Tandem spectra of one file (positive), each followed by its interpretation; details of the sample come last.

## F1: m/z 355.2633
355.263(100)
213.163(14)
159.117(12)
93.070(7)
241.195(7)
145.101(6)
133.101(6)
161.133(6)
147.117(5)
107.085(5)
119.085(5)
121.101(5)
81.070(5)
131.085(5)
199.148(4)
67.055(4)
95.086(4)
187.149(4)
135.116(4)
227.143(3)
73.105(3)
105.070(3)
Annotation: Composition C24H35O2+; not identified further. Class: Steroids and steroid derivatives. Confidence 1.00. RT = 257 s.
Assigned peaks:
- 67.055 C5H7+
- 81.070 C6H9+
- 93.070 C7H9+
- 95.086 C7H11+
- 105.070 C8H9+
- 107.085 C8H11+
- 119.085 C9H11+
- 121.101 C9H13+
- 131.085 C10H11+
- 133.101 C10H13+
- 135.116 C10H15+
- 145.101 C11H13+
- 147.117 C11H15+
- 159.117 C12H15+
- 161.133 C12H17+
- 187.149 C14H19+
- 199.148 C15H19+
- 213.163 C16H21+
- 227.143 C16H19O+
- 241.195 C18H25+
- 355.263 C24H35O2+ precursor

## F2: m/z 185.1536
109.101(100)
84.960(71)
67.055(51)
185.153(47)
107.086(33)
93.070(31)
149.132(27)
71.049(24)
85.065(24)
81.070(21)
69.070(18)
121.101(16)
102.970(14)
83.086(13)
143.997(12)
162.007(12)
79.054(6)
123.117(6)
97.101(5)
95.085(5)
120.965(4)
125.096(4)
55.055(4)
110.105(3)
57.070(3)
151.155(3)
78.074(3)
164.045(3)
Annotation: Composition C11H21O2+; not identified further. Confidence 1.00. RT = 261 s.
Assigned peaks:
- 67.055 C5H7+
- 69.070 C5H9+
- 71.049 C4H7O+
- 79.054 C6H7+
- 81.070 C6H9+
- 83.086 C6H11+
- 85.065 C5H9O+
- 93.070 C7H9+
- 95.085 C7H11+
- 97.101 C7H13+
- 107.086 C8H11+
- 109.101 C8H13+
- 121.101 C9H13+
- 123.117 C9H15+
- 149.132 C11H17+
- 185.153 C11H21O2+ precursor
Chance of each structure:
- undecane-2,10-dione, CC(=O)CCCCCCCC(C)=O as [M+H]+ (11%)
- 4,6-dihydroxy-9-methyldecan-2-one, CC(=O)CC(O)CC(O)CCC(C)C as [M+H-H2O]+ (4%)
- other (85%)

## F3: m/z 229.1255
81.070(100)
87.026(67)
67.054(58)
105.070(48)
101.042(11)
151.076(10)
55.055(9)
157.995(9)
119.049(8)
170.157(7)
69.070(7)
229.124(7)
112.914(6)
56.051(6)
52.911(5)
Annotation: Composition C12H21O2S+; not identified further. Confidence 0.99. RT = 261 s.
Assigned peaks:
- 55.055 C4H7+
- 67.054 C5H7+
- 69.070 C5H9+
- 81.070 C6H9+
- 87.026 C4H7S+
- 101.042 C5H9S+
- 105.070 C8H9+
- 119.049 C8H7O+
- 151.076 C9H11O2+
- 229.124 C12H21O2S+ precursor

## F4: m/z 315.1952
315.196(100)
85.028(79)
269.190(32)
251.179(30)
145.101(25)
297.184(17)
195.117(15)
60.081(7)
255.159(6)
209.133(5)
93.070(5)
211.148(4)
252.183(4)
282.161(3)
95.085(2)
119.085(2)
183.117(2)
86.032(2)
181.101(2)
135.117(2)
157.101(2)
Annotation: Composition C20H27O3+; not identified further. Confidence 1.00. RT = 262 s.
Assigned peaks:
- 85.028 C4H5O2+
- 93.070 C7H9+
- 145.101 C11H13+
- 195.117 C15H15+
- 209.133 C16H17+
- 211.148 C16H19+
- 251.179 C19H23+
- 269.190 C19H25O+
- 297.184 C20H25O2+
- 315.196 C20H27O3+ precursor

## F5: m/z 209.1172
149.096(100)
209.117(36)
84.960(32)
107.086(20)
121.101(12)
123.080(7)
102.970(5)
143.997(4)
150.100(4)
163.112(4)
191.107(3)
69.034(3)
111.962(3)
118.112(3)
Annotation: Composition C12H17O3+; not identified further. Confidence 0.99. RT = 263 s.
Assigned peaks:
- 107.086 C8H11+
- 121.101 C9H13+
- 123.080 C8H11O+
- 149.096 C10H13O+
- 209.117 C12H17O3+ precursor

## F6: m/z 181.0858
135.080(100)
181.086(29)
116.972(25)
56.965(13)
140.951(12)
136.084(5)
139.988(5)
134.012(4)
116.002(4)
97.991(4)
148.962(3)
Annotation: C10H13O3+; most likely C10H12O3 as [M+H]+. No structure assigned. Confidence 0.95. RT = 263 s.
Assigned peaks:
- 135.080 C9H11O+
- 181.086 C10H13O3+ precursor

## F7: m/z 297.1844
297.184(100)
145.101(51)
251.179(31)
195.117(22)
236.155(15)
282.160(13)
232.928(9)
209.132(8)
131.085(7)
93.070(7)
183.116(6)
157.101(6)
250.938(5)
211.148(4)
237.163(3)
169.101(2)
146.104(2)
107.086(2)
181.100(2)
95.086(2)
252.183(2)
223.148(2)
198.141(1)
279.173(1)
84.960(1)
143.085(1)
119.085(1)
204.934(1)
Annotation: Composition C20H25O2+; not identified further. Class: Prenol lipids. Confidence 1.00. RT = 264 s.
Assigned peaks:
- 93.070 C7H9+
- 107.086 C8H11+
- 131.085 C10H11+
- 145.101 C11H13+
- 157.101 C12H13+
- 169.101 C13H13+
- 181.100 C14H13+
- 183.116 C14H15+
- 195.117 C15H15+
- 209.132 C16H17+
- 211.148 C16H19+
- 236.155 C18H20+•
- 237.163 C18H21+
- 251.179 C19H23+
- 297.184 C20H25O2+ precursor

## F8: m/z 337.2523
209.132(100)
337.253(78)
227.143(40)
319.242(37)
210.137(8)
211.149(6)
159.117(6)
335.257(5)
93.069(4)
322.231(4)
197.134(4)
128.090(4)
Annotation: Tentative composition C24H33O+. Confidence 0.84. RT = 269 s.
Assigned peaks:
- 93.069 C7H9+
- 159.117 C12H15+
- 209.132 C16H17+
- 211.149 C16H19+
- 227.143 C16H19O+
- 319.242 C24H31+
- 337.253 C24H33O+ precursor

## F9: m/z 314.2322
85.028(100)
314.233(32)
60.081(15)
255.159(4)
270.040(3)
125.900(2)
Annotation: Level 3: CAR 10:1 | C17H31NO4 | [M+H]+. RT = 270 s.
Assigned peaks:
- 60.081 C3H10N+
- 85.028 C4H5O2+
- 255.159 C14H23O4+
- 314.233 C17H32NO4+ precursor

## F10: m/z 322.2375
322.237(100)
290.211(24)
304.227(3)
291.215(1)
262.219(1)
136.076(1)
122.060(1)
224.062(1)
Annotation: C19H32NO3+; most likely C19H31NO3 as [M+H]+. No structure assigned. Confidence 0.99. RT = 271 s.
Assigned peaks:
- 290.211 C18H28NO2+
- 304.227 C19H30NO2+
- 322.237 C19H32NO3+ precursor

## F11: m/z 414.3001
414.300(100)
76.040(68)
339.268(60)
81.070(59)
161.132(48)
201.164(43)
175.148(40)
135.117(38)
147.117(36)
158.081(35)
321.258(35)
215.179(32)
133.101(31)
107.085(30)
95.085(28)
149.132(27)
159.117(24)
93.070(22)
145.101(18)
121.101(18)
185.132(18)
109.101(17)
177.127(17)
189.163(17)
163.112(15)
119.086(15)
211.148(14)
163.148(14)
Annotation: Composition C26H40NO3+; not identified further. Class: Steroids and steroid derivatives. Confidence 1.00. RT = 272 s.
Assigned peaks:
- 76.040 C2H6NO2+
- 81.070 C6H9+
- 93.070 C7H9+
- 95.085 C7H11+
- 107.085 C8H11+
- 109.101 C8H13+
- 119.086 C9H11+
- 121.101 C9H13+
- 133.101 C10H13+
- 135.117 C10H15+
- 145.101 C11H13+
- 147.117 C11H15+
- 149.132 C11H17+
- 158.081 C7H12NO3+
- 159.117 C12H15+
- 161.132 C12H17+
- 163.112 C11H15O+
- 163.148 C12H19+
- 175.148 C13H19+
- 177.127 C12H17O+
- 185.132 C14H17+
- 189.163 C14H21+
- 201.164 C15H21+
- 211.148 C16H19+
- 215.179 C16H23+
- 321.258 C24H33+
- 339.268 C24H35O+
- 414.300 C26H40NO3+ precursor

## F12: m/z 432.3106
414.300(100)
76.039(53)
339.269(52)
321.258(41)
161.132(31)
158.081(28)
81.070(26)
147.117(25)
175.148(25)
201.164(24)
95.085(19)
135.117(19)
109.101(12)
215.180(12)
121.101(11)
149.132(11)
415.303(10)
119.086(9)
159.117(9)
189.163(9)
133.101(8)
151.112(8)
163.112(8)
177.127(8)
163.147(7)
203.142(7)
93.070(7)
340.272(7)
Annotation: Neutral formula C26H43NO5 ([M+H-H2O]+); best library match Glycoursodeoxycholic acid, SMILES CC(CCC(=O)NCC(=O)O)C1CCC2C3C(O)CC4CC(O)CCC4(C)C3CCC12C. Belongs to Lipids and lipid-like molecules / Steroids and steroid derivatives. RT = 272 s.
Assigned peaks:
- 76.039 C2H6NO2+
- 81.070 C6H9+
- 93.070 C7H9+
- 95.085 C7H11+
- 109.101 C8H13+
- 119.086 C9H11+
- 121.101 C9H13+
- 133.101 C10H13+
- 135.117 C10H15+
- 147.117 C11H15+
- 149.132 C11H17+
- 158.081 C7H12NO3+
- 159.117 C12H15+
- 161.132 C12H17+
- 163.112 C11H15O+
- 163.147 C12H19+
- 175.148 C13H19+
- 177.127 C12H17O+
- 189.163 C14H21+
- 201.164 C15H21+
- 215.180 C16H23+
- 321.258 C24H33+
- 414.300 C26H40NO3+

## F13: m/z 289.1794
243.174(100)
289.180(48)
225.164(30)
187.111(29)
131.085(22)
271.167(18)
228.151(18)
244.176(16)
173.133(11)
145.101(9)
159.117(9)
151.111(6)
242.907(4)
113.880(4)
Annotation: Composition C18H25O3+; not identified further. Confidence 0.99. RT = 274 s.
Assigned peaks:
- 131.085 C10H11+
- 145.101 C11H13+
- 151.111 C10H15O+
- 159.117 C12H15+
- 173.133 C13H17+
- 187.111 C13H15O+
- 225.164 C17H21+
- 228.151 C16H20O+•
- 243.174 C17H23O+
- 289.180 C18H25O3+ precursor

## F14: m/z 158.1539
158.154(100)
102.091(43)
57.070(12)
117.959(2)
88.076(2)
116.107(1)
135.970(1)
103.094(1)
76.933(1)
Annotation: C9H20NO+; most likely C9H19NO as [M+H]+. No structure assigned. Confidence 0.98. RT = 275 s.
Assigned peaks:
- 57.070 C4H9+
- 88.076 C4H10NO+
- 102.091 C5H12NO+
- 158.154 C9H20NO+ precursor

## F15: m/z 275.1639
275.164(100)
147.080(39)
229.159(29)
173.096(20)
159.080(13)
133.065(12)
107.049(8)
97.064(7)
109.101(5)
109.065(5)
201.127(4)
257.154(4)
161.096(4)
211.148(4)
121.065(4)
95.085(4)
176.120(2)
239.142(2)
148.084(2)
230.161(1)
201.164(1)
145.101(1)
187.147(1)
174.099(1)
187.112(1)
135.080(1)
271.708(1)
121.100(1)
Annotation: Composition C17H23O3+; not identified further. Class: Prenol lipids. Confidence 1.00. RT = 275 s.
Assigned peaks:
- 95.085 C7H11+
- 97.064 C6H9O+
- 107.049 C7H7O+
- 109.065 C7H9O+
- 109.101 C8H13+
- 121.065 C8H9O+
- 133.065 C9H9O+
- 147.080 C10H11O+
- 159.080 C11H11O+
- 161.096 C11H13O+
- 173.096 C12H13O+
- 201.127 C14H17O+
- 211.148 C16H19+
- 229.159 C16H21O+
- 257.154 C17H21O2+
- 275.164 C17H23O3+ precursor

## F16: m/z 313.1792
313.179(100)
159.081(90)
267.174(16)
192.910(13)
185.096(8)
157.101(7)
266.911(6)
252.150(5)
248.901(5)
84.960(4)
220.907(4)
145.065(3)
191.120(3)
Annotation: Tentative composition C20H25O3+. Confidence 0.72. RT = 277 s.
Assigned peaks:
- 157.101 C12H13+
- 159.081 C11H11O+
- 185.096 C13H13O+
- 267.174 C19H23O+
- 313.179 C20H25O3+ precursor

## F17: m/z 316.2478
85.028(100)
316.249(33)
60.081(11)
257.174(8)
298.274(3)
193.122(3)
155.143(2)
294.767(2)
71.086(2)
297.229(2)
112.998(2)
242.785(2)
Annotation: C17H33NO4, seen as [M+H]+: CAR 10:0. The spectrum gives chain length, not branching or attachment site. Belongs to acylcarnitine. RT = 281 s.
Assigned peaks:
- 60.081 C3H10N+
- 71.086 C5H11+
- 85.028 C4H5O2+
- 155.143 C10H19O+
- 257.174 C14H25O4+
- 316.249 C17H34NO4+ precursor

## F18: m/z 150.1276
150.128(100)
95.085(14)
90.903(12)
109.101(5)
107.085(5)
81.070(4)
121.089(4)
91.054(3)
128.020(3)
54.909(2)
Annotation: Composition C10H16N+; not identified further. Confidence 1.00. RT = 283 s.
Assigned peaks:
- 81.070 C6H9+
- 91.054 C7H7+
- 95.085 C7H11+
- 107.085 C8H11+
- 109.101 C8H13+
- 121.089 C8H11N+•
- 150.128 C10H16N+ precursor

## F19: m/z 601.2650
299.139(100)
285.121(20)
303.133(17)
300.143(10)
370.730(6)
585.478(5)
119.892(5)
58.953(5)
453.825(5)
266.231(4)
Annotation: C33H37N4O7+; most likely C33H36N4O7 as [M+H]+. No structure assigned. Class: Tetrapyrroles and derivatives. Confidence 0.92. RT = 291 s.
Assigned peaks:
- 285.121 C13H19NO6+•
- 299.139 C17H19N2O3+
- 303.133 C16H19N2O4+

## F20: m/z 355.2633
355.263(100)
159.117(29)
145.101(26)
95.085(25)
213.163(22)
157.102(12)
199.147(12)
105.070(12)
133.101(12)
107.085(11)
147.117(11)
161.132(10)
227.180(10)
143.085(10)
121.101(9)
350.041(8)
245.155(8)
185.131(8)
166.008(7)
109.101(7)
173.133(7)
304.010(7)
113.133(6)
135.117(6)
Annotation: Composition C24H35O2+; not identified further. Class: Steroids and steroid derivatives. Confidence 1.00. RT = 294 s.
Assigned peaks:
- 95.085 C7H11+
- 105.070 C8H9+
- 107.085 C8H11+
- 109.101 C8H13+
- 113.133 C8H17+
- 121.101 C9H13+
- 133.101 C10H13+
- 135.117 C10H15+
- 143.085 C11H11+
- 145.101 C11H13+
- 147.117 C11H15+
- 157.102 C12H13+
- 159.117 C12H15+
- 161.132 C12H17+
- 173.133 C13H17+
- 185.131 C14H17+
- 199.147 C15H19+
- 227.180 C17H23+
- 355.263 C24H35O2+ precursor

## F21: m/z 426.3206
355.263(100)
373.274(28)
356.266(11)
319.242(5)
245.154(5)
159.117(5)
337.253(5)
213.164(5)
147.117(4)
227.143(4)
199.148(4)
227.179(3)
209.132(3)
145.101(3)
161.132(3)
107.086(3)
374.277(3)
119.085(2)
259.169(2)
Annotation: C24H40O5, seen as [M+NH4]+. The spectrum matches cholic acid, C1(O)CCC2(C)C(C1)CC(O)C1C2CC(O)C2(C)C(C(C)CCC(=O)O)CCC12 (MSI level 2). Class: Lipids and lipid-like molecules > Steroids and steroid derivatives. RT = 297 s.
Assigned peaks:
- 107.086 C8H11+
- 119.085 C9H11+
- 145.101 C11H13+
- 147.117 C11H15+
- 159.117 C12H15+
- 161.132 C12H17+
- 199.148 C15H19+
- 209.132 C16H17+
- 213.164 C16H21+
- 227.143 C16H19O+
- 227.179 C17H23+
- 337.253 C24H33O+
- 355.263 C24H35O2+
- 373.274 C24H37O3+

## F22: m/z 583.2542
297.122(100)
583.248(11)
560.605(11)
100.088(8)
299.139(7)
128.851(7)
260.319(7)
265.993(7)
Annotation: Composition C33H35N4O6+; not identified further. Confidence 0.94. RT = 299 s.
Assigned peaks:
- 297.122 C17H17N2O3+
- 299.139 C17H19N2O3+
- 583.248 C33H35N4O6+ precursor

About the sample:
Source: Rattus norvegicus
Mass spectrometer: Q Exactive
Preparation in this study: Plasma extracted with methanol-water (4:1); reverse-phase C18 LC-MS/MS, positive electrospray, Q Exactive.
Strain: Sprague-Dawley
Extract: methanol-water (4:1)
Latitude and longitude as deposited: 40.10 N, 102.50 W
Light cycle: normal light-dark
Time: day 60
Treatment: prebiotic diet
Material: blood plasma
Method: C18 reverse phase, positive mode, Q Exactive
Dataset: ONR Primary - Rat - plasma
